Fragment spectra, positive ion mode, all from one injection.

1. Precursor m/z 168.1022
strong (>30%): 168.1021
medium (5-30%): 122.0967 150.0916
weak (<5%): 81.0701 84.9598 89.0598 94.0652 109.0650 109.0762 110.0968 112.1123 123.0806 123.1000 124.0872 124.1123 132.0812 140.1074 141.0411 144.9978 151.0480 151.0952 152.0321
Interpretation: Ion formula C9H14NO2+; adduct and structure open. (p = 0.96). tR 0.3 min.
Fragment ions: m/z 168.1021 precursor | m/z 150.0916 C9H12NO+ loss of H2O | m/z 140.1074 C8H14NO+ loss of CO | m/z 132.0812 C9H10N+ loss of 2 H2O | m/z 124.1123 C8H14N+ loss of CO2 | m/z 122.0967 C8H12N+ loss of CH2O2 | m/z 112.1123 C7H14N+ loss of C2O2 | m/z 110.0968 C7H12N+ loss of C2H2O2 | m/z 109.0650 C7H9O+ loss of C2H5NO

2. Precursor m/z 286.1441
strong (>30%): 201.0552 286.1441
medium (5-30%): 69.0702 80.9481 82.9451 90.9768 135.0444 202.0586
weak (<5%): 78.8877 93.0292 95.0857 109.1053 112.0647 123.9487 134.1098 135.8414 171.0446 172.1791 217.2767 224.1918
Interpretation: Ion formula C17H20NO3+; adduct and structure open. (p = 1.00). tR 4.6 min.
Fragment ions: m/z 286.1441 precursor | m/z 201.0552 C12H9O3+ loss of C5H11N | m/z 171.0446 C11H7O2+ | m/z 135.0444 C8H7O2+ | m/z 95.0857 C7H11+ | m/z 69.0702 C5H9+

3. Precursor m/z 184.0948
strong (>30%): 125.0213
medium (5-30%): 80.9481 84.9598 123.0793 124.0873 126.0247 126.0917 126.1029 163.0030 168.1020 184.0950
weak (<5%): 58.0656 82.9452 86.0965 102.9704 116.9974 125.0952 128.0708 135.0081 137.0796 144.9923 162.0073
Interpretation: Ion formula C7H15NNaO3+; adduct and structure open. Likely class: Organonitrogen compounds. Another ion of the same compound would help confirm this. (p = 0.98). tR 0.2 min.
Fragment ions: m/z 184.0950 precursor | m/z 128.0708 C6H10NO2+ loss of CH5NaO | m/z 126.0917 C7H12NO+ loss of H3NaO2 | m/z 125.0213 C4H6NaO3+ loss of C3H9N

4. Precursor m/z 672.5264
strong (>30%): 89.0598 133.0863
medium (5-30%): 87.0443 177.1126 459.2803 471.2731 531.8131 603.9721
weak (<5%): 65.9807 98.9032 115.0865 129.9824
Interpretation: C34H74NO11+; most likely C34H70O11 as [M+NH4]+. No structure assigned. (p = 0.90). tR 6.4 min.
Candidates for C34H70O11 [M+NH4]+, with the chance of each: CCCCCCCCCCCCCCOCCOCCOCCOCCOCCOCCOCCOCCOCCOCCO (0.28) | CCCCCCCCCCCCC(C)OCCOCCOCCOCCOCCOCCOCCOCCOCCOCCO (in silico) (0.05) | not listed (0.67)
Fragment ions: m/z 459.2803 C20H43O11+ | m/z 177.1126 C8H17O4+ | m/z 133.0863 C6H13O3+ | m/z 89.0598 C4H9O2+ | m/z 87.0443 C4H7O2+

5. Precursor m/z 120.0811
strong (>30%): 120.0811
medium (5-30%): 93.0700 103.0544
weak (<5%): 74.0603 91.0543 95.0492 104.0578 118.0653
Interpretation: Ion formula C8H10N+; adduct and structure open. (p = 1.00). tR 0.5 min.
Fragment ions: m/z 120.0811 precursor | m/z 103.0544 C8H7+ loss of NH3 | m/z 93.0700 C7H9+ loss of HCN | m/z 91.0543 C7H7+ loss of CH3N

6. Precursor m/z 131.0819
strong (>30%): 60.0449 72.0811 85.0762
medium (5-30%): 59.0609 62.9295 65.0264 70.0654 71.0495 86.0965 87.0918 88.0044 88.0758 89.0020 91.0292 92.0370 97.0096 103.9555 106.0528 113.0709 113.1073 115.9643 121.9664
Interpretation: C5H11N2O2+; most likely C5H10N2O2 as [M+H]+. No structure assigned. (p = 0.92). tR 7.3 min.
Fragment ions: m/z 113.0709 C5H9N2O+ loss of H2O | m/z 88.0758 C4H10NO+ loss of HNCO | m/z 87.0918 C4H11N2+ loss of CO2 | m/z 85.0762 C4H9N2+ loss of CH2O2 | m/z 72.0811 C4H10N+ loss of CHNO2 | m/z 71.0495 C4H7O+ loss of CH4N2O | m/z 70.0654 C4H8N+ loss of CH3NO2 | m/z 65.0264 C4H3N+• | m/z 60.0449 C2H6NO+ loss of C3H5NO | m/z 59.0609 C2H7N2+ loss of C3H4O2

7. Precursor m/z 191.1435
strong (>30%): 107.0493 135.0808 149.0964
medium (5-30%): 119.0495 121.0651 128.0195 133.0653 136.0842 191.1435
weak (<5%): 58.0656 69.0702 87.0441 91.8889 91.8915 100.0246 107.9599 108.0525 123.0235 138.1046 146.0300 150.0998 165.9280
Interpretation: Ion formula C13H19O+; adduct and structure open. (p = 1.00). tR 4.6 min.
Fragment ions: m/z 191.1435 precursor | m/z 149.0964 C10H13O+ loss of C3H6 | m/z 135.0808 C9H11O+ loss of C4H8 | m/z 133.0653 C9H9O+ loss of C4H10 | m/z 121.0651 C8H9O+ loss of C5H10 | m/z 119.0495 C8H7O+ loss of C5H12 | m/z 107.0493 C7H7O+ loss of C6H12

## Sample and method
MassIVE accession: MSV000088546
